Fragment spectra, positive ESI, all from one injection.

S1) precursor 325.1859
(59.0600, 40); (70.0647, 172) "C4H8N+"
(72.0803, 326) "C4H10N+"; (98.0595, 447) "C5H8NO+"
(126.0542, 200) "C6H8NO2+ (loss of C9H17N3O2)"; (129.1015, 999) "C6H13N2O+ (loss of C9H12N2O3)"
(150.9493, 26); (169.0964, 149) "C8H13N2O2+ (loss of C7H12N2O2)"
(179.0806, 97) "C9H11N2O2+ (loss of C6H14N2O2)"; (197.0912, 189) "C9H13N2O3+ (loss of C6H12N2O)"
(210.1226, 60) "C10H16N3O2+ (loss of C5H9NO2)"; (254.1124, 87) "C11H16N3O4+ (loss of C4H9N)"
(264.2371, 21); (307.1747, 62) "C15H23N4O3+ (loss of H2O)"
(325.1857, 45) "C15H25N4O4+ precursor"
Call: C15H25N4O4+; most likely C15H24N4O4 as [M+H]+. No structure assigned. Likely class: Carboxylic acids and derivatives. (p = 0.94). Observed at 3.1 min. CE 35.
Ranked candidates for C15H24N4O4 [M+H]+: CC(NC(=O)C1CCCN1C=O)C(=O)NCC(=O)N1CCCC1 (in silico), p=0.16 | something else, p=0.84

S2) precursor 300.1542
(70.0648, 39); (82.0646, 31)
(84.0803, 52) "C5H10N+"; (89.0592, 92) "C4H9O2+"
(128.0699, 999) "C6H10NO2+ (loss of C7H12N2O3)"; (133.0852, 45) "C6H13O3+ (loss of C7H9N3O2)"
(156.0647, 52) "C7H10NO3+ (loss of C6H12N2O2)"; (269.1125, 71) "C12H17N2O5+ (loss of CH5N)"
(283.1736, 30)
Call: C13H22N3O5+; most likely C13H21N3O5 as [M+H]+. No structure assigned. Likely class: Carboxylic acids and derivatives. (p = 1.00). Observed at 3.1 min. CE 35.

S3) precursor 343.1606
(70.0647, 999) "C4H8N+"; (86.0958, 24)
(155.0807, 140) "C7H11N2O2+ (loss of C7H12N2O4)"; (169.0963, 54) "C8H13N2O2+ (loss of C6H10N2O4)"
(183.0755, 565) "C8H11N2O3+ (loss of C6H12N2O3)"; (226.1177, 90) "C10H16N3O3+ (loss of C4H7NO3)"
(240.2313, 68); (254.1125, 70) "C11H16N3O4+ (loss of C3H7NO2)"
Call: The ion is C14H23N4O6+. (p = 0.92). Observed at 3.0 min. CE 35.

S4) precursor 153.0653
(53.0382, 29) "C4H5+ (loss of C3H4N2O2)"; (55.0538, 21) "C4H7+ (loss of C3H2N2O2)"
(65.0382, 16) "C5H5+ (loss of C2H4N2O2)"; (67.0413, 27)
(68.0490, 13) "C4H6N+ (loss of C3H3NO2)"; (70.0282, 19) "C3H4NO+ (loss of C4H5NO)"
(80.0489, 47) "C5H6N+ (loss of C2H3NO2)"; (82.0646, 52) "C5H8N+ (loss of C2HNO2)"
(83.0600, 21) "C4H7N2+ (loss of C3H2O2)"; (84.0441, 21) "C4H6NO+ (loss of C3H3NO)"
(96.0437, 57) "C5H6NO+ (loss of C2H3NO)"; (108.0437, 60) "C6H6NO+ (loss of CH3NO)"
(110.0593, 223) "C6H8NO+ (loss of HNCO)"; (111.0546, 88) "C5H7N2O+ (loss of C2H2O)"
(122.0229, 43) "C6H4NO2+ (loss of CH5N)"; (125.0705, 15) "C6H9N2O+ (loss of CO)"
(125.1067, 62); (126.0542, 252) "C6H8NO2+ (loss of HCN)"
(135.0546, 18) "C7H7N2O+ (loss of H2O)"; (136.0385, 43) "C7H6NO2+ (loss of NH3)"
(153.0651, 999) "C7H9N2O2+ precursor"
Call: The ion is C7H9N2O2+. Likely class: Pyridines and derivatives. (p = 1.00). Observed at 3.1 min. CE 35.

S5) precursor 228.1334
(70.0647, 999) "C4H8N+ (loss of C6H10N2O3)"; (112.0751, 924) "C6H10NO+ (loss of C4H8N2O2)"
(140.0699, 613) "C7H10NO2+ (loss of C3H8N2O)"; (183.1119, 28)
(211.1067, 21)
Call: C10H18N3O3+; most likely C10H17N3O3 as [M+H]+. No structure assigned. Likely class: Carboxylic acids and derivatives. (p = 0.98). Observed at 3.3 min. CE 35.
Ranked candidates for C10H17N3O3 [M+H]+: CC(=O)N1CCCC1C(=O)NC(C)C(N)=O (in silico), p=0.16 | something else, p=0.84

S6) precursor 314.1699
(70.0647, 514) "C4H8N+"; (86.0958, 30)
(98.0594, 999) "C5H8NO+"; (103.0385, 30)
(104.8964, 26); (126.0542, 515) "C6H8NO2+ (loss of C8H16N2O3)"
(169.0513, 29); (211.1431, 533) "C11H19N2O2+ (loss of C3H5NO3)"
(224.1021, 62) "C10H14N3O3+ (loss of C4H10O2)"; (229.8522, 23)
(239.1382, 43) "C12H19N2O3+ (loss of C2H5NO2)"; (252.0965, 45) "C11H14N3O4+ (loss of C3H10O)"
(257.1986, 23); (269.1234, 30)
(296.1594, 27); (303.7835, 25)
Call: C14H24N3O5+; most likely C14H23N3O5 as [M+H]+. No structure assigned. (p = 0.98). Observed at 3.2 min. CE 35.
Ranked candidates for C14H23N3O5 [M+H]+: CC(C)CC(NC(=O)C1CCCN1C=O)C(=O)NCC(=O)O (in silico), p=0.08 | CCC(C)C(NC(=O)C1CCCN1C=O)C(=O)NCC(=O)O (in silico), p=0.08 | something else, p=0.84

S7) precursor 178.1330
(56.0490, 10) "C3H6N+ (loss of C7H10N2)"; (68.0364, 12)
(70.0646, 19) "C4H8N+ (loss of C6H8N2)"; (78.0190, 8)
(81.0444, 10) "C4H5N2+ (loss of C6H11N)"; (88.0209, 28)
(88.8937, 8); (91.0537, 30) "C7H7+ (loss of C3H9N3)"
(103.0301, 9); (108.0802, 13) "C7H10N+ (loss of C3H6N2)"
(119.0485, 21); (120.9495, 9)
(135.0909, 23) "C8H11N2+ (loss of C2H5N)"; (171.1342, 9)
(176.1175, 14); (178.1330, 999) "C10H16N3+ precursor"
Call: The ion is C10H16N3+. (p = 0.93). Observed at 3.3 min. CE 35.
Ranked candidates for C10H15N3 [M+H]+: Bethanidine, CN=C(NC)NCc1ccccc1, p=0.29 | C=C1NC(CC)=NC(C)=C1N=CC, p=0.06 | N-ethenyl-4-(3-methylbutan-2-ylidene)-1H-pyrazol-5-imine, C=CN=C1NN=CC1=C(C)C(C)C, p=0.05 | something else, p=0.60

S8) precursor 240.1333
(68.0491, 83) "C4H6N+ (loss of C7H12N2O3)"; (70.0647, 98) "C4H8N+ (loss of C7H10N2O3)"
(82.0648, 55) "C5H8N+ (loss of C6H10N2O3)"; (84.0805, 38)
(86.0596, 66) "C4H8NO+ (loss of C7H10N2O2)"; (98.0594, 76) "C5H8NO+ (loss of C6H10N2O2)"
(114.0544, 180) "C5H8NO2+ (loss of C6H10N2O)"; (127.0860, 76) "C6H11N2O+ (loss of C5H7NO2)"
(132.1199, 33); (138.0906, 40)
(153.1016, 167) "C8H13N2O+ (loss of C3H5NO2)"; (158.8857, 39)
(181.0963, 999) "C9H13N2O2+ (loss of C2H5NO)"; (195.1125, 35)
(209.0910, 159) "C10H13N2O3+ (loss of CH5N)"; (218.2504, 36)
(227.2353, 36); (240.1326, 50) "C11H18N3O3+ precursor"
Call: C11H18N3O3+; most likely C11H17N3O3 as [M+H]+. No structure assigned. Likely class: Carboxylic acids and derivatives. (p = 0.92). Observed at 3.2 min. CE 35.

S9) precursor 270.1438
(56.0492, 50) "C3H6N+"; (69.0693, 39)
(70.0647, 127) "C4H8N+"; (72.0803, 999) "C4H10N+ (loss of C8H10N2O4)"
(82.0647, 92) "C5H8N+ (loss of C7H12N2O4)"; (84.0439, 68) "C4H6NO+ (loss of C8H14N2O3)"
(86.0595, 68) "C4H8NO+ (loss of C8H12N2O3)"; (86.0959, 819) "C5H12N+ (loss of C7H8N2O4)"
(88.9261, 31); (98.0594, 140) "C5H8NO+ (loss of C7H12N2O3)"
(110.0595, 44) "C6H8NO+ (loss of C6H12N2O3)"; (112.0750, 55) "C6H10NO+ (loss of C6H10N2O3)"
(114.0541, 48) "C5H8NO2+ (loss of C7H12N2O2)"; (127.0859, 224) "C6H11N2O+ (loss of C6H9NO3)"
(129.0735, 44); (129.1015, 298) "C6H13N2O+ (loss of C6H7NO3)"
(138.0541, 41) "C7H8NO2+ (loss of C5H12N2O2)"; (139.0488, 31)
(139.0858, 139) "C7H11N2O+ (loss of C5H9NO3)"; (155.0805, 107) "C7H11N2O2+ (loss of C5H9NO2)"
(167.0803, 66) "C8H11N2O2+ (loss of C4H9NO2)"; (171.0754, 89) "C7H11N2O3+ (loss of C5H9NO)"
(171.1120, 89) "C8H15N2O2+ (loss of C4H5NO2)"; (181.0513, 35)
(199.0708, 72) "C8H11N2O4+ (loss of C4H9N)"; (199.1065, 39)
(252.1336, 65) "C12H18N3O3+ (loss of H2O)"; (270.1440, 180) "C12H20N3O4+ precursor"
Call: Ion formula probably C12H20N3O4+. (p = 0.82). Observed at 3.1 min. CE 35.

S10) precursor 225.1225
(56.0491, 51) "C3H6N+ (loss of C8H11NO3)"; (70.0647, 87) "C4H8N+ (loss of C7H9NO3)"
(84.0439, 972) "C4H6NO+ (loss of C7H11NO2)"; (86.0959, 999) "C5H12N+ (loss of C6H5NO3)"
(129.0652, 44) "C5H9N2O2+ (loss of C6H8O)"; (141.0653, 46) "C6H9N2O2+ (loss of C5H8O)"
(197.1276, 256) "C10H17N2O2+ (loss of CO)"; (225.1219, 42) "C11H17N2O3+ precursor"
Call: The ion is C11H17N2O3+. Likely class: Carboxylic acids and derivatives. (p = 1.00). Observed at 3.0 min. CE 35.

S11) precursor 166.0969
(68.0492, 43) "C4H6N+ (loss of C4H6N2O)"; (70.9713, 34)
(78.0333, 53) "C5H4N+ (loss of C3H8N2O)"; (83.0479, 36) "C5H7O+ (loss of C3H5N3)"
(84.0785, 38); (95.0598, 504) "C5H7N2+ (loss of C3H5NO)"
(96.0438, 193) "C5H6NO+ (loss of C3H6N2)"; (104.0071, 37)
(107.0722, 69) "C7H9N+•"; (108.0800, 35) "C7H10N+ (loss of CH2N2O)"
(120.0802, 93); (121.0753, 52) "C7H9N2+ (loss of CH3NO)"
(124.0863, 54) "C6H10N3+ (loss of C2H2O)"; (138.1019, 115) "C7H12N3+ (loss of CO)"
(166.0966, 999) "C8H12N3O+ precursor"
Call: C8H12N3O+; most likely C8H11N3O as [M+H]+. No structure assigned. (p = 0.91). Observed at 3.0 min. CE 35.

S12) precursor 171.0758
(55.0539, 291) "C4H7+ (loss of C3H4N2O3)"; (68.0490, 68) "C4H6N+ (loss of C3H5NO3)"
(70.0648, 104) "C4H8N+ (loss of C3H3NO3)"; (72.0439, 603) "C3H6NO+ (loss of C4H5NO2)"
(82.0646, 163) "C5H8N+ (loss of C2H3NO3)"; (83.0598, 97) "C4H7N2+ (loss of C3H4O3)"
(83.0850, 120) "C6H11+ (loss of CN2O3)"; (86.0594, 42) "C4H8NO+ (loss of C3H3NO2)"
(89.0704, 377) "C3H9N2O+ (loss of C4H2O2)"; (95.9946, 41)
(97.0755, 39); (99.0218, 42)
(110.0594, 62) "C6H8NO+ (loss of CH3NO2)"; (111.0547, 999) "C5H7N2O+ (loss of C2H4O2)"
(114.0544, 72) "C5H8NO2+ (loss of C2H3NO)"; (125.0703, 412) "C6H9N2O+ (loss of CH2O2)"
(153.0651, 702) "C7H9N2O2+ (loss of H2O)"; (153.1015, 63)
(171.0755, 136) "C7H11N2O3+ precursor"
Call: The ion is C7H11N2O3+. May be an in-source fragment. (p = 1.00). Observed at 3.2 min. CE 35.

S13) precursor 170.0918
(100.0751, 999) "C5H10NO+ (loss of C2H2N2O)"; (125.0703, 22)
(170.0917, 57) "C7H12N3O2+ precursor"
Call: C7H12N3O2+; most likely C7H11N3O2 as [M+H]+. No structure assigned. (p = 0.96). Observed at 3.0 min. CE 35.
Ranked candidates for C7H11N3O2 [M+H]+: COC1CC2C(=O)N=C(N)N2C1, p=0.46 | something else, p=0.54

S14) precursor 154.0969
(53.0157, 29); (56.0491, 157) "C3H6N+ (loss of C4H6N2O)"
(60.0112, 30); (70.0647, 87) "C4H8N+ (loss of C3H4N2O)"
(72.0439, 49) "C3H6NO+ (loss of C4H6N2)"; (82.0646, 45) "C5H8N+ (loss of C2H4N2O)"
(83.0598, 95) "C4H7N2+ (loss of C3H5NO)"; (99.0912, 43) "C5H11N2+ (loss of C2HNO)"
(111.0627, 66); (122.0162, 31)
(126.0539, 33); (126.0903, 34)
(127.0574, 29); (150.1709, 31)
(154.0967, 999) "C7H12N3O+ precursor"
Call: The ion is C7H12N3O+. (p = 0.90). Observed at 3.1 min. CE 35.

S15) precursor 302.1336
(58.9513, 38); (68.0490, 189) "C4H6N+"
(68.0594, 42); (76.0768, 39)
(86.0595, 334) "C4H8NO+"; (86.0960, 116) "C5H12N+"
(104.0700, 297) "C4H10NO2+ (loss of C8H10N2O4)"; (114.0543, 999) "C5H8NO2+ (loss of C7H12N2O4)"
(121.8817, 40); (139.1633, 39)
(142.0491, 379) "C6H8NO3+ (loss of C6H12N2O3)"; (163.8499, 42)
(171.0757, 284) "C7H11N2O3+ (loss of C5H9NO3)"; (194.1884, 45)
(199.0704, 337) "C8H11N2O4+ (loss of C4H9NO2)"; (224.0493, 40)
(242.1127, 50) "C10H16N3O4+ (loss of C2H4O2)"; (284.1227, 278) "C12H18N3O5+ (loss of H2O)"
Call: C12H20N3O6+; most likely C12H19N3O6 as [M+H]+. No structure assigned. Likely class: Carboxylic acids and derivatives. (p = 0.77). Observed at 3.2 min. CE 35.

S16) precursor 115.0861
(55.0175, 330) "C3H3O+ (loss of C2H8N2)"; (55.0538, 359) "C4H7+ (loss of CH4N2O)"
(56.0491, 429) "C3H6N+ (loss of C2H5NO)"; (57.0695, 92) "C4H9+ (loss of CH2N2O)"
(59.0601, 52) "C2H7N2+ (loss of C3H4O)"; (70.0647, 999) "C4H8N+ (loss of CH3NO)"
(72.0439, 36); (72.0676, 39)
(84.0803, 41); (98.0594, 361) "C5H8NO+ (loss of NH3)"
(98.0958, 200); (115.0857, 53) "C5H11N2O+ precursor"
Call: The ion is C5H11N2O+. (p = 1.00). Observed at 3.2 min. CE 35.

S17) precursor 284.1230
(58.0648, 27); (68.0490, 299) "C4H6N+"
(70.0647, 145) "C4H8N+"; (73.0280, 23)
(79.0909, 21); (86.0595, 354) "C4H8NO+ (loss of C8H10N2O4)"
(86.0959, 96) "C5H12N+ (loss of C7H6N2O5)"; (89.0591, 28)
(97.0754, 109) "C5H9N2+ (loss of C7H9NO5)"; (111.0928, 23)
(114.0543, 999) "C5H8NO2+ (loss of C7H10N2O3)"; (125.0703, 125) "C6H9N2O+ (loss of C6H9NO4)"
(126.0542, 66) "C6H8NO2+ (loss of C6H10N2O3)"; (132.1012, 25)
(142.0491, 343) "C6H8NO3+ (loss of C6H10N2O2)"; (143.0803, 22)
(153.0651, 108) "C7H9N2O2+ (loss of C5H9NO3)"; (171.0756, 135) "C7H11N2O3+ (loss of C5H7NO2)"
(181.0600, 31); (199.0703, 83) "C8H11N2O4+ (loss of C4H7NO)"
(256.1277, 76) "C11H18N3O4+ (loss of CO)"; (266.1122, 132) "C12H16N3O4+ (loss of H2O)"
Call: The ion is C12H18N3O5+. Likely class: Carboxylic acids and derivatives. (p = 1.00). Observed at 3.1 min. CE 35.

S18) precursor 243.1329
(56.0491, 39) "C3H6N+ (loss of C8H13NO4)"; (70.0646, 94) "C4H8N+ (loss of C7H11NO4)"
(84.0438, 864) "C4H6NO+ (loss of C7H13NO3)"; (86.0594, 33)
(86.0958, 999) "C5H12N+ (loss of C6H7NO4)"; (113.0702, 23)
(129.0651, 34) "C5H9N2O2+ (loss of C6H10O2)"; (132.1011, 376) "C6H14NO2+ (loss of C5H5NO2)"
(141.0649, 72); (197.1275, 244) "C10H17N2O2+ (loss of CH2O2)"
(243.1328, 39) "C11H19N2O4+ precursor"
Call: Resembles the [M+H]+ spectrum of Pyroglutamylvaline (CC(C)C(NC(=O)C1CCC(=O)N1)C(=O)O, m/z 229.1183); the precursor differs by +CH2. 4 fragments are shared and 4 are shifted. That gives C11H18N2O4 ([M+H]+). Suggests one more CH2 (methylated form or homolog). Treat the relationship as a lead only. Observed at 3.1 min. CE 35.

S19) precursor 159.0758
(53.0383, 24); (55.0175, 418) "C3H3O+ (loss of C3H8N2O2)"
(55.0539, 319) "C4H7+ (loss of C2H4N2O3)"; (56.0491, 456) "C3H6N+ (loss of C3H5NO3)"
(70.0647, 196) "C4H8N+ (loss of C2H3NO3)"; (72.0440, 43) "C3H6NO+ (loss of C3H5NO2)"
(81.0330, 31); (98.0595, 999) "C5H8NO+ (loss of CH3NO2)"
(100.0387, 56) "C4H6NO2+ (loss of C2H5NO)"; (100.0751, 143) "C5H10NO+ (loss of CHNO2)"
(114.0543, 22); (115.0860, 62) "C5H11N2O+ (loss of CO2)"
(159.0757, 36) "C6H11N2O3+ precursor"
Call: The ion is C6H11N2O3+. (p = 0.99). Observed at 3.2 min. CE 35.

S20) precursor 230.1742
(55.0538, 84) "C4H7+ (loss of C8H17NO3)"; (56.0491, 40) "C3H6N+ (loss of C9H18O3)"
(57.0696, 25); (69.0694, 35)
(70.0647, 50) "C4H8N+ (loss of C8H16O3)"; (71.0528, 25)
(71.0725, 39); (72.0803, 174) "C4H10N+ (loss of C8H14O3)"
(82.0647, 34); (84.0804, 36)
(86.0595, 239) "C4H8NO+ (loss of C8H16O2)"; (86.0959, 83) "C5H12N+ (loss of C7H12O3)"
(88.0750, 33); (95.0849, 35)
(96.0801, 27); (100.0750, 60) "C5H10NO+ (loss of C7H14O2)"
(103.0859, 54); (128.1065, 38)
(156.1740, 33); (165.2022, 20)
(166.1582, 116) "C11H20N+ (loss of CH2O2 + H2O)"; (184.1687, 999) "C11H22NO+ (loss of CH2O2)"
(230.1740, 78) "C12H24NO3+ precursor"
Call: C12H24NO3+; most likely C12H23NO3 as [M+H]+. No structure assigned. Likely class: Carboxylic acids and derivatives. (p = 0.97). Observed at 3.1 min. CE 35.

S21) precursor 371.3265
(71.0850, 24); (86.0958, 28)
(95.0848, 29); (268.2621, 999) "C17H34NO+ (loss of C4H9NO2)"
Call: The ion is C21H43N2O3+. (p = 1.00). Observed at 3.1 min. CE 35.

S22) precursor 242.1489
(70.0647, 47) "C4H8N+ (loss of C7H12N2O3)"; (84.0439, 747) "C4H6NO+ (loss of C7H14N2O2)"
(86.0959, 999) "C5H12N+ (loss of C6H8N2O3)"; (129.0651, 80) "C5H9N2O2+ (loss of C6H11NO)"
(131.1170, 20); (141.0650, 64) "C6H9N2O2+ (loss of C5H11NO)"
(182.1529, 62); (197.1275, 697) "C10H17N2O2+ (loss of CH3NO)"
(225.1223, 75) "C11H17N2O3+ (loss of NH3)"
Call: The ion is C11H20N3O3+. Likely class: Carboxylic acids and derivatives. (p = 0.99). Observed at 3.0 min. CE 35.

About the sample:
Sample origin: Homo sapiens
Mass spectrometer: Obitrap ID-X Tribrid
Run details: time: 2-10 days (fresh, pre-placement); method: HILIC, positive ESI, metabolomics; clinical group: deceased body donor; material: tibial bone; decomposition stage: Fresh
Study: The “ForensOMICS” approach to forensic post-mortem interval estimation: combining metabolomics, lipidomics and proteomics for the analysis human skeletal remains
